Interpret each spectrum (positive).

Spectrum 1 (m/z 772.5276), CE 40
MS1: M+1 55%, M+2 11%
55.055 53 C4H7+
67.055 289 C5H7+
69.071 51 C5H9+
79.055 263 C6H7+
81.070 203 C6H9+
86.097 125 C5H12N+
91.055 337 C7H7+
93.070 216 C7H9+
95.086 146 C7H11+
105.070 149 C8H9+
107.086 67 C8H11+
117.070 89 C9H9+
119.086 99 C9H11+
121.101 48 C9H13+
125.000 110 C2H6O4P+
131.085 89 C10H11+
133.101 57 C10H13+
145.101 45 C11H13+
184.073 473 C5H15NO4P+
185.077 107
385.273 999
388.260 295 C24H36O4+•
-> Ion C45H75NO7P+, likely [M+H]+ of C45H74NO7P; structure open. Likely class: Glycerophospholipids. (p = 0.93). Eluted at 6.5 min.

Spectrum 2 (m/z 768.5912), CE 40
60.082 58 C3H10N+
86.097 290 C5H12N+
125.000 188 C2H6O4P+
184.073 999 C5H15NO4P+
627.517 110 C37H72O5P+ loss of C7H11NO2
-> Composition C44H83NO7P+; not identified further. Likely class: Glycerophospholipids. (p = 0.96). Eluted at 6.9 min.

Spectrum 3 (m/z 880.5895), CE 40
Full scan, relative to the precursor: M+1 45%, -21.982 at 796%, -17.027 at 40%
67.055 212 C5H7+
69.071 53 C5H9+
71.086 55 C5H11+
79.055 44 C6H7+
81.070 194 C6H9+
85.102 40 C6H13+
93.070 49 C7H9+
95.086 163 C7H11+
109.101 72 C8H13+
116.144 141
184.073 53 C5H15NO4P+
603.534 999 C39H71O4+
-> Ion C45H87NO13P+, likely [M+NH4]+ of C45H83O13P; structure open. Likely class: Glycerophospholipids. (p = 0.93). Eluted at 6.9 min.

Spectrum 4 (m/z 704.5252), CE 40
60.082 63 C3H10N+
86.097 278 C5H12N+
98.984 42 H4O4P+
125.000 219 C2H6O4P+
184.073 999 C5H15NO4P+
185.077 136
-> Ion C38H75NO8P+, likely [M+H]+ of C38H74NO8P; structure open. Likely class: Glycerophospholipids. (p = 0.98). Eluted at 6.7 min.

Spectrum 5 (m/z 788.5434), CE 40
57.071 117 C4H9+
60.082 71 C3H10N+
67.055 210 C5H7+
69.071 55 C5H9+
71.074 54
71.086 81 C5H11+
79.055 78 C6H7+
81.070 201 C6H9+
86.097 360 C5H12N+
87.100 135
93.070 57 C7H9+
95.086 165 C7H11+
98.984 66 H4O4P+
109.101 73 C8H13+
125.000 206 C2H6O4P+
126.003 52
127.004 86 C5H3O4+
184.073 999 C5H15NO4P+
185.076 392
186.077 409 C8H12NO4+
187.081 87
603.533 635 C39H71O4+ loss of C3H8NO6P
-> Ion C42H79NO10P+, likely [M+H]+ of C42H78NO10P; structure open. Likely class: Glycerophospholipids. (p = 0.95). Eluted at 7.3 min.

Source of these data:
Sample origin: Mus musculus
Instrument: Thermo Q Exactive Plus Orbitrap
Study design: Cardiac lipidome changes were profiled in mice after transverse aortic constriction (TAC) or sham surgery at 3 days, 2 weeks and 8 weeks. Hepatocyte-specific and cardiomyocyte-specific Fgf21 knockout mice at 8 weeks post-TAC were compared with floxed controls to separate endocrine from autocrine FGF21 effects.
Treatment: sham surgery (control)
Material: heart
Time: 3 days post-surgery
Method: positive ion mode, reversed phase C18
Genotype: Fgf21 floxed control (wild type)
Project: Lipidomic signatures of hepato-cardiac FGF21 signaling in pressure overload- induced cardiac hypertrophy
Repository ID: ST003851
